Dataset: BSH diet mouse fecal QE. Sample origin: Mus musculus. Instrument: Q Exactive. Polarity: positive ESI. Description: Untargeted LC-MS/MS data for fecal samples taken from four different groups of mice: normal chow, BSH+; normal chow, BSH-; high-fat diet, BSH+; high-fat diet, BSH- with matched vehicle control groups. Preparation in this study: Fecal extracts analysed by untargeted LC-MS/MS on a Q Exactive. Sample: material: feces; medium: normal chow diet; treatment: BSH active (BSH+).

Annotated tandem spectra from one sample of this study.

{"id": "F1", "rtSec": 38, "precursor": 178.0899, "z": "1+", "peaks": [[133.0319, 999, "C5H9O2S+ (loss of C2H7N)"], [178.0898, 336, "C7H16NO2S+ precursor"], [132.0844, 248, "C6H14NS+ (loss of CH2O2)"], [130.0865, 180, "C6H12NO2+ (loss of CH4S)"], [84.0810, 149, "C5H10N+ (loss of C2H6O2S)"], [102.0551, 75, "C4H8NO2+ (loss of C3H8S)"], [87.0265, 63, "C4H7S+ (loss of C3H9NO2)"]]}
Assignment: The ion is C7H16NO2S+. Class: Carboxylic acids and derivatives. (p = 1.00)

{"id": "F2", "rtSec": 39, "precursor": 267.1342, "z": "1+", "peaks": [[267.1343, 999, "C13H19N2O4+ precursor"], [84.0810, 235, "C5H10N+"], [130.0865, 190, "C6H12NO2+"], [96.0446, 105, "C5H6NO+"], [126.0916, 94, "C7H12NO+"], [172.0971, 59, "C8H14NO3+ (loss of C5H5NO)"], [122.0715, 42], [86.0965, 28, "C5H12N+"], [85.0650, 28, "C5H9O+"], [225.1235, 27, "C11H17N2O3+ (loss of C2H2O)"]]}
Assignment: Ion C13H19N2O4+, likely [M+H]+ of C13H18N2O4; structure open. (p = 0.71).
Possible structures for C13H18N2O4 [M+H]+ (probability): CC(=O)NC(CCCCn1ccc(=O)cc1)C(=O)O (in silico) 0.12; CC(=O)NC(CCCC[n+]1cccc(O)c1)C(=O)[O-] (in silico) 0.03; other 0.85

{"id": "F3", "rtSec": 39, "precursor": 246.1329, "z": "1+", "peaks": [[246.1339, 999, "C11H20NO5+ precursor"], [210.1127, 465, "C11H16NO3+ (loss of 2 H2O)"], [130.0865, 364, "C6H12NO2+"], [168.1019, 189, "C9H14NO2+ (loss of C2H6O3)"], [101.0599, 188, "C5H9O2+"], [100.0759, 161, "C5H10NO+"], [182.1178, 151, "C10H16NO2+ (loss of CH2O2 + H2O)"], [86.0967, 142, "C5H12N+"], [200.1283, 114, "C10H18NO3+ (loss of CH2O2)"], [112.0760, 113, "C6H10NO+"]]}
Assignment: The ion is C11H20NO5+. (p = 0.99)

{"id": "F4", "rtSec": 39, "precursor": 213.1236, "z": "1+", "peaks": [[213.1236, 999, "C10H17N2O3+ precursor"], [116.0708, 317, "C5H10NO2+ (loss of C5H7NO)"], [125.0711, 117, "C6H9N2O+ (loss of C4H8O2)"], [195.0855, 114], [196.0798, 72], [171.0764, 70, "C7H11N2O3+ (loss of C3H6)"], [153.0749, 69], [195.1119, 66], [167.1184, 65, "C9H15N2O+ (loss of CH2O2)"], [196.0607, 64]]}
Assignment: Ion C10H17N2O3+, likely [M+H]+ of C10H16N2O3; structure open. (p = 0.95).
Possible structures for C10H16N2O3 [M+H]+ (probability): Pro-Pro, O=C(O)C1CCCN1C(=O)C1CCCN1 0.17; 1-(2-aminopent-4-enoyl)pyrrolidine-2-carboxylic acid, C=CCC(N)C(=O)N1CCCC1C(=O)O 0.05; other 0.78

{"id": "F5", "rtSec": 41, "precursor": 190.1440, "z": "1+", "peaks": [[144.1021, 999, "C7H14NO2+ (loss of C2H6O)"], [190.1440, 462, "C9H20NO3+ precursor"], [154.1229, 160, "C9H16NO+ (loss of 2 H2O)"], [88.0395, 155, "C3H6NO2+"], [172.1333, 115, "C9H18NO2+ (loss of H2O)"], [112.0758, 101, "C6H10NO+ (loss of C3H10O2)"], [101.0599, 101, "C5H9O2+ (loss of C4H11NO)"], [98.0966, 75, "C6H12N+ (loss of C3H8O3)"], [154.0501, 44], [87.0999, 39]]}
Assignment: Ion C9H20NO3+, likely [M+H]+ of C9H19NO3; structure open. (p = 0.87)

{"id": "F6", "rtSec": 41, "precursor": 347.1933, "z": "1+", "peaks": [[187.1444, 999, "C9H19N2O2+"], [133.0609, 272, "C4H9N2O3+"], [215.1395, 228, "C10H19N2O3+"], [86.0967, 182, "C5H12N+"], [101.0710, 120, "C4H9N2O+"], [143.1180, 70, "C7H15N2O+"], [87.0555, 44, "C3H7N2O+"], [84.0446, 37], [84.0811, 36], [142.1230, 28]]}
Assignment: Ion C14H27N4O6+, likely [M+H]+ of C14H26N4O6; structure open. (p = 0.98).
Possible structures for C14H26N4O6 [M+H]+ (probability): Thr-Leu-Asn, CC(C)CC(NC(=O)C(N)C(C)O)C(=O)NC(CC(N)=O)C(=O)O 0.12; Thr-Ile-Asn, CCC(C)C(NC(=O)C(N)C(C)O)C(=O)NC(CC(N)=O)C(=O)O 0.03; other 0.85

{"id": "F7", "rtSec": 42, "precursor": 226.1078, "z": "1+", "peaks": [[226.1076, 999, "C11H16NO4+ precursor"], [126.0551, 846, "C6H8NO2+"], [108.0445, 510, "C6H6NO+"], [101.0599, 478, "C5H9O2+"], [208.0970, 215, "C11H14NO3+ (loss of H2O)"], [83.0494, 52, "C5H7O+"], [140.0344, 47, "C6H6NO3+ (loss of C5H10O)"], [190.0865, 26], [87.0442, 17]]}
Assignment: Ion C11H16NO4+, likely [M+H]+ of C11H15NO4; structure open. (p = 0.84)

{"id": "F8", "rtSec": 42, "precursor": 229.1549, "z": "1+", "peaks": [[229.1549, 999, "C11H21N2O3+ precursor"], [142.0865, 121, "C7H12NO2+ (loss of C4H9NO)"], [211.1082, 68], [193.0976, 45], [175.0868, 27], [151.0865, 21, "C8H11N2O+ (loss of C3H10O2)"], [211.1438, 17, "C11H19N2O2+ (loss of H2O)"], [147.0917, 15, "C9H11N2+ (loss of C2H10O3)"], [163.0867, 13, "C9H11N2O+ (loss of C2H10O2)"], [133.0760, 12, "C8H9N2+ (loss of C3H12O3)"]]}
Assignment: The ion is C11H21N2O3+. (p = 0.94)

{"id": "F9", "rtSec": 43, "precursor": 222.0797, "z": "1+", "peaks": [[128.0708, 999, "C6H10NO2+ (loss of C2H6O2S)"], [176.0743, 758, "C7H14NO2S+ (loss of CH2O2)"], [145.0498, 619, "C6H9O4+ (loss of C2H7NS)"], [133.0320, 294, "C5H9O2S+ (loss of C3H7NO2)"], [222.0788, 180, "C8H16NO4S+ precursor"], [205.0533, 152, "C8H13O4S+ (loss of NH3)"], [85.0286, 150, "C4H5O2+"], [127.0392, 120, "C6H7O3+ (loss of C2H9NOS)"], [88.0395, 114, "C3H6NO2+"], [87.0266, 40, "C4H7S+"]]}
Assignment: Level 4: C8H15NO4S | [M+H]+.

{"id": "F10", "rtSec": 43, "precursor": 218.1391, "z": "1+", "peaks": [[218.1390, 999, "C10H20NO4+ precursor"], [101.0599, 299, "C5H9O2+"], [182.1178, 167, "C10H16NO2+ (loss of 2 H2O)"], [172.0605, 89], [118.0861, 81, "C5H12NO2+"], [113.0792, 79], [112.0760, 75, "C6H10NO+"], [138.0911, 74, "C8H12NO+ (loss of C2H8O3)"], [148.0043, 70], [154.1224, 66, "C9H16NO+ (loss of CH2O2 + H2O)"]]}
Assignment: The ion is C10H20NO4+. (p = 0.99)

{"id": "F11", "rtSec": 44, "precursor": 458.2980, "z": "1+", "peaks": [[244.1660, 999, "C11H22N3O3+"], [458.2985, 390, "C21H40N5O6+ precursor"], [187.1443, 330, "C9H19N2O2+"], [129.1024, 254, "C6H13N2O+"], [147.1130, 228, "C6H15N2O2+"], [226.1553, 177, "C11H20N3O2+"], [84.0810, 168, "C5H10N+"], [130.0866, 78, "C6H12NO2+"], [187.1082, 57, "C8H15N2O3+"], [101.0711, 55, "C4H9N2O+"]]}
Assignment: The ion is C21H40N5O6+. Class: Polypeptides. (p = 0.99)

{"id": "F12", "rtSec": 44, "precursor": 418.1759, "z": "1+", "peaks": [[85.0286, 999, "C4H5O2+"], [221.0846, 950, "C9H17O4S+"], [145.0497, 729, "C6H9O4+"], [91.0392, 651, "C3H7O3+"], [127.0392, 602, "C6H7O3+"], [97.0286, 523, "C5H5O2+"], [163.0604, 471, "C6H11O5+"], [203.0739, 363, "C9H15O3S+"], [89.0422, 254, "C4H9S+"], [161.0267, 111, "C6H9O3S+"]]}
Assignment: Ion C15H32NO10S+, likely [M+NH4]+ of C15H28O10S; structure open. Class: Organooxygen compounds. (p = 0.96).
Possible structures for C15H28O10S [M+NH4]+ (probability): CC(C)SC1OC(CO)C(O)C(O)C1OC1OC(CO)C(O)C(O)C1O 0.10; CC(C)SC1OC(CO)C(OC2OC(CO)C(O)C(O)C2O)C(O)C1O (in silico) 0.04; other 0.86
